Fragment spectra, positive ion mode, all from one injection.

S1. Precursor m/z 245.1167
STRONG: 105.0683 [C8H9+] / 119.0851 [C9H11+] / 131.0832 / 143.0826 / 147.1131 / 156.0919 / 157.1001 [C12H13+ (loss of C3H4O3)] / 159.1133 / 171.1143 [C13H15+ (loss of C2H2O3)] / 173.0945 [C12H13O+ (loss of C3H4O2)] / 187.1088 / 199.1106 [C14H15O+ (loss of CH2O2)] / 203.1057 [C13H15O2+ (loss of C2H2O)] / 227.1060 [C15H15O2+ (loss of H2O)]
Ion formula C15H17O3+; adduct and structure open. tR 8.1 min.

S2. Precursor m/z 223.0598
STRONG: 77.0383 [C6H5+] / 78.0462 / 91.0542 / 105.0331 [C7H5O+] / 106.0437 / 107.0497 [C7H7O+] / 133.0281 [C8H5O2+ (loss of C3H6O3)] / 134.0358 / 162.0303 | WEAK: 66.0470 / 79.0537 [C6H7+] / 81.0349 / 105.0658 / 123.0421 [C7H7O2+]
Level 3: C11H10O5 | [M+H]+ | Isofraxidin or isomer | COc1cc2ccc(=O)oc2c(OC)c1O Alternative with the same formula: Fraxidin (COc1cc2ccc(=O)oc2c(O)c1OC). Class: Phenylpropanoids and polyketides > Coumarins and derivatives. tR 8.2 min.

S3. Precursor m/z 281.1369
STRONG: 107.0847 [C8H11+] / 109.1008 [C8H13+] / 121.1001 / 131.0851 / 135.0799 [C9H11O+] / 153.0891 [C9H13O2+] / 159.1144 / 161.1302 [C12H17+] / 171.1157 [C13H15+] / 173.1296 / 187.1101 [C13H15O+ (loss of C2H6O4)] / 189.1262 [C13H17O+ (loss of C2H4O4)] / 199.1104 [C14H15O+ (loss of CH6O4)] / 217.1210 [C14H17O2+ (loss of CH2O2 + H2O)]
Likely formula C15H20O5 ([M+H]+, ion C15H21O5+). tR 8.2 min.

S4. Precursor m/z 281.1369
STRONG: 67.0545 [C5H7+] / 91.0541 [C7H7+] / 105.0695 [C8H9+] / 107.0850 [C8H11+] / 109.1003 [C8H13+] / 119.0849 [C9H11+] / 121.0994 / 131.0844 / 133.1000 / 143.0838 [C11H11+] / 156.0918 / 159.1134 / 171.1137 / 172.0886
Likely formula C15H20O5 ([M+H]+, ion C15H21O5+). Likely class: Prenol lipids. tR 8.2 min.

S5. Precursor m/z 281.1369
STRONG: 67.0550 [C5H7+] / 79.0545 [C6H7+] / 91.0541 [C7H7+] / 93.0697 [C7H9+] / 105.0694 [C8H9+] / 107.0844 [C8H11+] / 119.0848 [C9H11+] / 121.0638 [C8H9O+] / 129.0685 / 141.0685 [C11H9+] / 143.0844 [C11H11+] / 156.0917 / 159.0794 [C11H11O+] / 172.0873
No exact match. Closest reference: 3-methylidene-4-[(E)-3-methyl-4-(4-methyl-5-oxooxolan-2-yl)but-2-enyl]oxolan-2-one, C=C1C(=O)OCC1CC=C(C)CC1CC(C)C(=O)O1 ([M+H]+ 265.1434), shifted by +15.9949 (+O). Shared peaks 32, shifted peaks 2. Likely C15H20O5, observed as [M+H]+. The formula is firmer than the structure. tR 8.2 min.

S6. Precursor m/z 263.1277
STRONG: 91.0541 [C7H7+] / 105.0688 [C8H9+] / 119.0845 [C9H11+] / 121.0639 [C8H9O+] / 131.0848 / 136.0857 / 143.0841 [C11H11+] / 156.0935 / 157.0985 / 159.0790 [C11H11O+] / 159.1140 / 171.1089 / 172.0888 / 174.1019
Likely formula C15H18O4 ([M+H]+, ion C15H19O4+). tR 8.2 min.
Possible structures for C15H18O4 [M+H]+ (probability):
  Epoxy (4,5Alpha)-4,5-Dihydrosantonin, CC1C(=O)OC2C1CCC1(C)C=CC(=O)C3(C)OC213, p=0.27
  CC1=C2C3OC(=O)C(CO)C3CCC2(C)C=CC1=O, p=0.03
  none of these, p=0.70

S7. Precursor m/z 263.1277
STRONG: 77.0391 [C6H5+] / 79.0537 [C6H7+] / 91.0538 [C7H7+] / 105.0696 [C8H9+] / 115.0530 [C9H7+] / 119.0846 [C9H11+] / 121.0645 [C8H9O+] / 128.0606 / 129.0692 / 141.0688 [C11H9+] / 143.0834 [C11H11+] / 156.0914 / 159.0820 / 172.0874
Likely formula C15H18O4 ([M+H]+, ion C15H19O4+). Likely class: Prenol lipids. tR 8.2 min.

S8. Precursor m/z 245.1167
STRONG: 105.0696 [C8H9+] / 117.0685 [C9H9+] / 119.0842 [C9H11+] / 131.0838 / 143.0851 [C11H11+] / 145.0991 / 156.0912 / 159.1089 / 171.1153 [C13H15+ (loss of C2H2O3)] / 173.1298 / 187.1086 / 199.1088 [C14H15O+ (loss of CH2O2)] / 227.1053 [C15H15O2+ (loss of H2O)] / 229.1203
Ion formula C15H17O3+; adduct and structure open. tR 8.2 min.

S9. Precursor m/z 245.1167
STRONG: 91.0547 [C7H7+] / 105.0692 [C8H9+] / 117.0680 [C9H9+] / 119.0840 [C9H11+] / 128.0592 / 129.0688 / 131.0848 / 141.0681 [C11H9+] / 142.0760 / 143.0838 [C11H11+] / 153.0674 / 156.0919 / 159.0804 [C11H11O+ (loss of C4H6O2)] / 172.0889
Ion formula C15H17O3+; adduct and structure open. tR 8.2 min.

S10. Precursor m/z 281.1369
STRONG: 67.0547 [C5H7+] / 91.0540 [C7H7+] / 105.0693 [C8H9+] / 107.0849 [C8H11+] / 109.1004 [C8H13+] / 119.0849 [C9H11+] / 121.0993 / 131.0849 / 133.1000 / 143.0846 [C11H11+] / 156.0923 / 159.1139 / 171.1143 [C13H15+] / 172.0891
Likely formula C15H20O5 ([M+H]+, ion C15H21O5+). Likely class: Prenol lipids. tR 8.3 min.

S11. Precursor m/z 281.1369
STRONG: 55.0549 [C4H7+] / 67.0549 [C5H7+] / 79.0545 [C6H7+] / 91.0539 [C7H7+] / 93.0697 [C7H9+] / 105.0693 [C8H9+] / 107.0846 [C8H11+] / 119.0845 [C9H11+] / 121.0642 [C8H9O+] / 129.0683 / 141.0685 [C11H9+] / 143.0842 [C11H11+] / 156.0921 / 172.0873
Likely formula C15H20O5 ([M+H]+, ion C15H21O5+). Likely class: Prenol lipids. tR 8.3 min.
Possible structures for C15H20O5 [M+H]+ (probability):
  Artemisitene, C=C1C(=O)OC2OC3(C)CCC4C(C)CCC1C24OO3, p=0.17
  none of these, p=0.83

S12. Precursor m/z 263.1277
STRONG: 136.0871 / 159.1147 [C12H15+] / 171.1147 [C13H15+ (loss of C2H4O4)] / 172.0881 / 173.1290 / 183.1154 [C14H15+ (loss of CH4O4)] / 186.1020 / 187.1090 [C13H15O+ (loss of C2H4O3)] / 189.1254 [C13H17O+ (loss of C2H2O3)] / 199.1108 [C14H15O+ (loss of CH2O2 + H2O)] / 201.1250 [C14H17O+ (loss of CH2O3)] / 227.1050 [C15H15O2+ (loss of 2 H2O)] / 229.1220 / 245.1137 [C15H17O3+ (loss of H2O)]
Ion formula C15H19O4+; adduct and structure open. tR 8.3 min.

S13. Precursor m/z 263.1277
STRONG: 91.0548 [C7H7+] / 105.0692 [C8H9+] / 119.0843 [C9H11+] / 121.0645 [C8H9O+] / 129.0682 / 131.0846 / 143.0845 [C11H11+] / 156.0923 / 159.0796 [C11H11O+] / 159.1144 / 172.0879 / 173.0947 [C12H13O+ (loss of C3H6O3)] / 174.1030 / 187.1073
Likely formula C15H18O4 ([M+H]+, ion C15H19O4+). tR 8.3 min.
Possible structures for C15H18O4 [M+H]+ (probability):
  Epoxy (4,5Alpha)-4,5-Dihydrosantonin, CC1C(=O)OC2C1CCC1(C)C=CC(=O)C3(C)OC213, p=0.27
  CC1=C2C3OC(=O)C(CO)C3CCC2(C)C=CC1=O, p=0.03
  none of these, p=0.70

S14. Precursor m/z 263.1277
STRONG: 79.0540 [C6H7+] / 91.0537 [C7H7+] / 105.0692 [C8H9+] / 117.0689 [C9H9+] / 119.0846 [C9H11+] / 121.0645 [C8H9O+] / 128.0608 / 129.0685 / 131.0843 / 141.0685 [C11H9+] / 143.0847 [C11H11+] / 156.0926 / 159.0780 / 172.0867
Likely formula C15H18O4 ([M+H]+, ion C15H19O4+). Likely class: Prenol lipids. tR 8.3 min.

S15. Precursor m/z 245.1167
STRONG: 69.0347 [C4H5O+] / 91.0536 [C7H7+] / 105.0688 [C8H9+] / 117.0685 [C9H9+] / 119.0835 [C9H11+] / 128.0593 / 129.0689 / 131.0843 / 141.0681 [C11H9+] / 143.0838 [C11H11+] / 153.0685 [C12H9+ (loss of C3H8O3)] / 156.0910 / 159.1127 / 172.0901
Ion formula C15H17O3+; adduct and structure open. Possibly an in-source product of S12. tR 8.3 min.

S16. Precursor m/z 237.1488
STRONG: 55.0196 / 55.0544 [C4H7+] / 67.0541 [C5H7+] / 77.0417 / 79.0551 [C6H7+] / 81.0695 [C6H9+] / 91.0544 [C7H7+] / 92.0554 / 105.0698 [C8H9+] | WEAK: 93.0714 / 106.0722 / 107.0823 / 115.0502 / 119.0819
Ion formula C14H21O3+; adduct and structure open. tR 8.4 min.

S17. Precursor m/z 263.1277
STRONG: 77.0382 [C6H5+] / 79.0540 [C6H7+] / 91.0539 [C7H7+] / 105.0701 [C8H9+] / 115.0524 [C9H7+] / 117.0683 [C9H9+] / 119.0855 [C9H11+] / 121.0642 [C8H9O+] / 128.0617 / 129.0689 / 131.0843 / 141.0696 [C11H9+] / 142.0756 / 143.0848 [C11H11+]
Likely formula C15H18O4 ([M+H]+, ion C15H19O4+). Likely class: Prenol lipids. tR 8.4 min.

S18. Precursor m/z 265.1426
STRONG: 119.0840 [C9H11+] / 159.1129 / 183.1151 [C14H15+ (loss of CH6O4)] / 189.0909 [C12H13O2+ (loss of C3H8O2)] / 201.1255 [C14H17O+ (loss of CH2O2 + H2O)] / 229.1208 [C15H17O2+ (loss of 2 H2O)] / 247.1325 [C15H19O3+ (loss of H2O)] | WEAK: 131.0836 / 133.0997 / 137.0963 [C9H13O+] / 145.1004 / 161.0991 / 173.1249 / 187.1051
Likely formula C15H20O4 ([M+H]+, ion C15H21O4+). Likely class: Prenol lipids. tR 8.4 min.

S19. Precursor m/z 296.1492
STRONG: 95.0858 [C7H11+] / 105.0700 [C8H9+] / 107.0851 [C8H11+] / 143.0849 [C11H11+] / 151.0742 [C9H11O2+] / 157.0995 [C12H13+] / 159.1142 / 169.1003 [C13H13+] / 171.1155 [C13H15+] / 187.1096 [C13H15O+] / 197.0948 [C14H13O+ (loss of CH9NO4)] / 215.1056 [C14H15O2+ (loss of CH7NO3)] / 233.1154 [C14H17O3+ (loss of CH5NO2)] / 235.0585
Likely formula C15H18O5 ([M+NH4]+, ion C15H22NO5+). tR 8.5 min.

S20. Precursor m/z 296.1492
STRONG: 91.0535 [C7H7+] / 95.0845 [C7H11+] / 105.0701 [C8H9+] / 107.0844 [C8H11+] / 131.0831 / 142.0762 / 143.0844 [C11H11+] / 157.1000 [C12H13+] / 159.1152 [C12H15+] / 169.0999 [C13H13+] | WEAK: 109.0645 [C7H9O+] / 119.0852 [C9H11+] / 154.0765 / 187.1105 [C13H15O+]
Level 3: related to the [M+NH4]+ ion of Ambrosic acid, C=C(C(=O)O)C1CC2(C)C(=O)CCC23OC1CC3C, with +O -H2 (+13.9793 Da). 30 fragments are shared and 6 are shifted. That gives C15H18O5 ([M+NH4]+). The formula is firmer than the structure. tR 8.5 min.

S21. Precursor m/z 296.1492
STRONG: 67.0544 [C5H7+] / 79.0545 [C6H7+] / 91.0545 [C7H7+] / 95.0845 [C7H11+] / 105.0699 [C8H9+] / 119.0842 [C9H11+] / 128.0597 / 129.0684 / 131.0837 / 141.0688 [C11H9+] / 142.0757 / 154.0746 | WEAK: 143.0836 [C11H11+] / 157.0988
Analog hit: 3-methylidene-4-[(E)-3-methyl-4-(4-methyl-5-oxooxolan-2-yl)but-2-enyl]oxolan-2-one | C=C1C(=O)OCC1CC=C(C)CC1CC(C)C(=O)O1 | [M+NH4]+ | delta +13.9793 | +O -H2. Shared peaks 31, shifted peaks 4. Likely C15H18O5, observed as [M+NH4]+. The scaffold is a hypothesis. tR 8.5 min.

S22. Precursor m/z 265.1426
STRONG: 119.0842 [C9H11+] / 131.0838 / 137.0958 [C9H13O+] / 147.0796 [C10H11O+] / 165.0897 [C10H13O2+] / 173.1292 / 183.1154 [C14H15+ (loss of CH6O4)] / 189.0909 [C12H13O2+ (loss of C3H8O2)] / 201.1255 [C14H17O+ (loss of CH2O2 + H2O)] / 229.1208 [C15H17O2+ (loss of 2 H2O)] / 247.1304 [C15H19O3+ (loss of H2O)] | WEAK: 145.0978 / 159.1138 / 211.1103 [C15H15O+ (loss of 3 H2O)]
Ion formula C15H21O4+; adduct and structure open. Likely class: Prenol lipids. tR 8.5 min.

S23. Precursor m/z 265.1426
STRONG: 67.0541 [C5H7+] / 77.0387 [C6H5+] / 79.0535 [C6H7+] / 91.0538 [C7H7+] / 93.0707 [C7H9+] / 105.0684 [C8H9+] / 115.0528 [C9H7+] / 117.0673 / 119.0851 [C9H11+] / 128.0598 / 129.0678 / 131.0827 / 143.0835 [C11H11+] / 153.0678 [C12H9+]
Ion formula C15H21O4+; adduct and structure open. Likely class: Prenol lipids. tR 8.5 min.

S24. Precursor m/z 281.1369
STRONG: 55.0559 / 67.0551 [C5H7+] / 77.0390 [C6H5+] / 79.0535 [C6H7+] / 91.0545 [C7H7+] / 93.0694 [C7H9+] / 105.0693 [C8H9+] / 119.0847 [C9H11+] / 128.0616 / 129.0684 / 131.0833 / 141.0696 [C11H9+] / 143.0849 [C11H11+] / 159.0823
Likely formula C15H20O5 ([M+H]+, ion C15H21O5+). Likely class: Prenol lipids. tR 8.5 min.
Possible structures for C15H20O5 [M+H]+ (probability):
  Artemisitene, C=C1C(=O)OC2OC3(C)CCC4C(C)CCC1C24OO3, p=0.18
  none of these, p=0.82

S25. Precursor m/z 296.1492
STRONG: 95.0849 [C7H11+] / 105.0694 [C8H9+] / 107.0853 [C8H11+] / 109.0634 [C7H9O+] / 143.0842 [C11H11+] / 151.0735 [C9H11O2+] / 157.0995 [C12H13+] / 159.1146 [C12H15+] / 169.0999 [C13H13+] / 171.1150 [C13H15+] / 187.1102 [C13H15O+] / 197.0947 [C14H13O+ (loss of CH9NO4)] / 215.1055 [C14H15O2+ (loss of CH7NO3)] / 233.1165 [C14H17O3+ (loss of CH5NO2)]
Likely formula C15H18O5 ([M+NH4]+, ion C15H22NO5+). tR 8.6 min.

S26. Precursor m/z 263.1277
STRONG: 55.0542 [C4H7+] / 79.0537 [C6H7+] / 81.0691 [C6H9+] / 91.0541 [C7H7+] / 93.0700 [C7H9+] / 105.0690 [C8H9+] / 117.0698 [C9H9+] / 119.0841 [C9H11+] / 129.0685 / 131.0834 / 133.0992 / 143.0843 [C11H11+] / 147.0799 [C10H11O+] / 156.0924
Ion formula C15H19O4+; adduct and structure open. Likely class: Prenol lipids. tR 8.6 min.

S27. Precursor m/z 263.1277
STRONG: 55.0541 [C4H7+] / 67.0550 [C5H7+] / 77.0385 [C6H5+] / 79.0540 [C6H7+] / 91.0548 [C7H7+] / 93.0699 [C7H9+] / 105.0693 [C8H9+] / 115.0538 [C9H7+] / 117.0675 / 119.0841 [C9H11+] / 128.0611 / 129.0682 / 147.0783 [C10H11O+] | WEAK: 141.0676 [C11H9+]
Ion formula C15H19O4+; adduct and structure open. Likely class: Prenol lipids. tR 8.6 min.

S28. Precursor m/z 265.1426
STRONG: 105.0694 [C8H9+] / 119.0833 / 121.0991 / 131.0852 / 133.0989 / 143.0827 / 159.1144 / 161.0971 / 173.1271 / 183.1164 [C14H15+ (loss of CH6O4)] / 189.0904 [C12H13O2+ (loss of C3H8O2)] / 201.1260 [C14H17O+ (loss of CH2O2 + H2O)] / 229.1205 [C15H17O2+ (loss of 2 H2O)] / 247.1310 [C15H19O3+ (loss of H2O)]
Likely formula C15H20O4 ([M+H]+, ion C15H21O4+). tR 8.6 min.

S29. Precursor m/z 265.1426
STRONG: 55.0546 [C4H7+] / 67.0553 [C5H7+] / 77.0381 [C6H5+] / 79.0543 [C6H7+] / 91.0536 [C7H7+] / 93.0698 [C7H9+] / 105.0697 [C8H9+] / 107.0843 [C8H11+] / 117.0689 [C9H9+] / 119.0834 / 128.0602 / 129.0667 / 131.0837 / 143.0847 [C11H11+]
Likely formula C15H20O4 ([M+H]+, ion C15H21O4+). Likely class: Prenol lipids. tR 8.6 min.
Possible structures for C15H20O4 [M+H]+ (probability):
  C=C1C(=O)OCC1CC=C(C)CC1CC(C)C(=O)O1, p=0.28
  none of these, p=0.72

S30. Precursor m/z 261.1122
STRONG: 55.0546 [C4H7+] / 91.0537 [C7H7+] / 105.0691 [C8H9+] / 117.0683 [C9H9+] / 119.0842 [C9H11+] / 123.0767 / 129.0679 / 131.0837 / 133.0992 / 142.0772 / 143.0836 [C11H11+] / 147.0802 [C10H11O+] / 156.0921 | WEAK: 128.0607
Tentative composition C15H17O4+. tR 8.6 min.

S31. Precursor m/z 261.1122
STRONG: 55.0545 [C4H7+] / 79.0544 [C6H7+] / 91.0542 [C7H7+] / 105.0698 [C8H9+] / 115.0537 [C9H7+] / 117.0677 / 119.0838 [C9H11+] / 128.0603 / 147.0801 [C10H11O+] | WEAK: 53.0396 [C4H5+] / 77.0392 [C6H5+] / 129.0693 / 131.0846 / 141.0678 [C11H9+]
Ion formula C15H17O4+; adduct and structure open. tR 8.6 min.

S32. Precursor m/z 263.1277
STRONG: 119.0835 [C9H11+] / 121.0996 / 147.0790 [C10H11O+] / 147.1104 / 151.0750 [C9H11O2+] / 161.0946 [C11H13O+] / 171.1138 / 175.0743 [C11H11O2+ (loss of C4H8O2)] / 175.1072 / 189.0896 [C12H13O2+ (loss of C3H6O2)] / 189.1231 / 217.1194 [C14H17O2+ (loss of CH2O2)] / 229.1223 / 247.1309
Ion formula C15H19O4+; adduct and structure open. tR 8.7 min.

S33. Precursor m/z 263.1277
STRONG: 55.0551 [C4H7+] / 67.0540 [C5H7+] / 77.0392 [C6H5+] / 79.0541 [C6H7+] / 91.0545 [C7H7+] / 105.0692 [C8H9+] / 115.0527 [C9H7+] / 117.0673 / 119.0842 [C9H11+] / 128.0598 / 131.0828 / 147.0802 [C10H11O+] | WEAK: 129.0707 / 143.0838 [C11H11+]
Ion formula C15H19O4+; adduct and structure open. Likely class: Prenol lipids. tR 8.7 min.

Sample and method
Source: Sarcandra hainanensis
MS platform: 6520B Q-TOF LC/MS
Study design: UPLC-MS/MS profiling of a Sarcandra hainanensis plant extract to discover lindenane sesquiterpenoids. Runs differ only by the precursor m/z range acquired; there is no comparison between experimental groups.
Sample metadata: material: plant extract
Study: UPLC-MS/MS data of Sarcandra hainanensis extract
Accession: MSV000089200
